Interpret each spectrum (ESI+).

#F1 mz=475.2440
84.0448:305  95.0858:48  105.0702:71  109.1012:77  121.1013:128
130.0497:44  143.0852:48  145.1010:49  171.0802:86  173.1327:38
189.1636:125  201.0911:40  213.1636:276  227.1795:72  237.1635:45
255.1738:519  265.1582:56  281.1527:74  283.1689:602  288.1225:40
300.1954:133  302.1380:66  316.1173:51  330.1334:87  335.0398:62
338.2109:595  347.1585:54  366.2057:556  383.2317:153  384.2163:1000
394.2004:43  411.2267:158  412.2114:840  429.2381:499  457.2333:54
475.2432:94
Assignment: Likely formula C25H34N2O7 ([M+H]+, ion C25H35N2O7+). Class: Carboxylic acids and derivatives. (p = 0.85). Retention 6.5 min.
Annotated peaks: 475.2432: C25H35N2O7+ (precursor) | 457.2333: C25H33N2O6+ (H2O lost) | 429.2381: C24H33N2O5+ (CH2O2 lost) | 412.2114: C24H30NO5+ (CH5NO2 lost) | 411.2267: C24H31N2O4+ (CH2O2 + H2O lost) | 394.2004: C24H28NO4+ (CH7NO3 lost) | 384.2163: C23H30NO4+ (C2H5NO3 lost) | 383.2317: C23H31N2O3+ (C2H4O4 lost) | 366.2057: C23H28NO3+ (C2H7NO4 lost) | 338.2109: C22H28NO2+ (C3H7NO5 lost) | 330.1334: C18H20NO5+ (C7H15NO2 lost) | 316.1173: C17H18NO5+ (C8H17NO2 lost) | 302.1380: C17H20NO4+ (C8H15NO3 lost) | 300.1954: C19H26NO2+ (C6H9NO5 lost) | 283.1689: C19H23O2+ (C6H12N2O5 lost) | 281.1527: C19H21O2+ (C6H14N2O5 lost) | 265.1582: C19H21O+ | 255.1738: C18H23O+ | 237.1635: C18H21+ | 227.1795: C17H23+ | 213.1636: C16H21+ | 189.1636: C14H21+ | 171.0802: C12H11O+ | 145.1010: C11H13+ | 143.0852: C11H11+ | 130.0497: C5H8NO3+ | 121.1013: C9H13+ | 109.1012: C8H13+ | 105.0702: C8H9+ | 95.0858: C7H11+ | 84.0448: C4H6NO+

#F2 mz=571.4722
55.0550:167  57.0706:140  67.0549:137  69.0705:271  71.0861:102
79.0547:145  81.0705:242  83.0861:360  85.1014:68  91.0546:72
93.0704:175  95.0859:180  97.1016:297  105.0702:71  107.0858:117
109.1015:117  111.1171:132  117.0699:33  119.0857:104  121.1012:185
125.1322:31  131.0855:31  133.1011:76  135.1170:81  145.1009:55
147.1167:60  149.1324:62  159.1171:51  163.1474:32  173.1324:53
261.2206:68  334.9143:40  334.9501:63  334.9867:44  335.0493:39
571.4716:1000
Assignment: The ion is C37H63O4+. (p = 0.99). Retention 6.7 min.
Annotated peaks: 571.4716: C37H63O4+ (precursor) | 261.2206: C18H29O+ | 173.1324: C13H17+ | 163.1474: C12H19+ | 159.1171: C12H15+ | 149.1324: C11H17+ | 147.1167: C11H15+ | 145.1009: C11H13+ | 135.1170: C10H15+ | 133.1011: C10H13+ | 131.0855: C10H11+ | 125.1322: C9H17+ | 121.1012: C9H13+ | 119.0857: C9H11+ | 117.0699: C9H9+ | 111.1171: C8H15+ | 109.1015: C8H13+ | 107.0858: C8H11+ | 105.0702: C8H9+ | 97.1016: C7H13+ | 95.0859: C7H11+ | 93.0704: C7H9+ | 91.0546: C7H7+ | 85.1014: C6H13+ | 83.0861: C6H11+ | 81.0705: C6H9+ | 79.0547: C6H7+ | 71.0861: C5H11+ | 69.0705: C5H9+ | 67.0549: C5H7+ | 57.0706: C4H9+ | 55.0550: C4H7+

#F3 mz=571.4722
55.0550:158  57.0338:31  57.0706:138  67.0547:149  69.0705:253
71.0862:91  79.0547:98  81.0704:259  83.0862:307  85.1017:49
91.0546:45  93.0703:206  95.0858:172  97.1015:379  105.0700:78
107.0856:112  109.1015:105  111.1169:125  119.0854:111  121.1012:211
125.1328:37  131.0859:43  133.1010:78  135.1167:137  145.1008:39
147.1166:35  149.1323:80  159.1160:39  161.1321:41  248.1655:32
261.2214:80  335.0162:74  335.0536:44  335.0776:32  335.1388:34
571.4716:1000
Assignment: The ion is C37H63O4+. (p = 0.99). Retention 6.6 min.
Annotated peaks: 571.4716: C37H63O4+ (precursor) | 261.2214: C18H29O+ | 161.1321: C12H17+ | 149.1323: C11H17+ | 147.1166: C11H15+ | 145.1008: C11H13+ | 135.1167: C10H15+ | 133.1010: C10H13+ | 131.0859: C10H11+ | 125.1328: C9H17+ | 121.1012: C9H13+ | 119.0854: C9H11+ | 111.1169: C8H15+ | 109.1015: C8H13+ | 107.0856: C8H11+ | 105.0700: C8H9+ | 97.1015: C7H13+ | 95.0858: C7H11+ | 93.0703: C7H9+ | 91.0546: C7H7+ | 85.1017: C6H13+ | 83.0862: C6H11+ | 81.0704: C6H9+ | 79.0547: C6H7+ | 71.0862: C5H11+ | 69.0705: C5H9+ | 67.0547: C5H7+ | 57.0706: C4H9+ | 57.0338: C3H5O+ | 55.0550: C4H7+

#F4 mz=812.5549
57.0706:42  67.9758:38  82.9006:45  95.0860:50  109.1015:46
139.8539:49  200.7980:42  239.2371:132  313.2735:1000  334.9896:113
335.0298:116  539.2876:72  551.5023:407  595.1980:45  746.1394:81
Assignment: Level 3: SQDG 16:0_16:0 | C41H78O12S | [M+NH4]+. Retention 6.7 min.
Annotated peaks: 551.5023: C35H67O4+ | 539.2876: C25H47O10S+ | 335.0298: C8H15O12S+ | 313.2735: C19H37O3+ | 239.2371: C16H31O+ | 109.1015: C8H13+ | 95.0860: C7H11+ | 57.0706: C4H9+

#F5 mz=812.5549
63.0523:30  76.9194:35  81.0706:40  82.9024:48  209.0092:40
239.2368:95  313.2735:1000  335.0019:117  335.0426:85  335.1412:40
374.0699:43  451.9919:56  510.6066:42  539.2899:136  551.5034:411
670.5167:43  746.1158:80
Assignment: Head-group and chain ions give sulfoquinovosyldiacylglycerol: SQDG 16:0_16:0, C41H78O12S, [M+NH4]+. Retention 6.7 min.
Annotated peaks: 551.5034: C35H67O4+ | 539.2899: C25H47O10S+ | 335.0426: C12H15O9S+ | 313.2735: C19H37O3+ | 239.2368: C16H31O+ | 209.0092: C9H5O6+

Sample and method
Sample origin: Salvia nemorosa
Instrument: Orbitrap Fusion
Setting: botanical garden, adult live plants
Material: flower
Dataset: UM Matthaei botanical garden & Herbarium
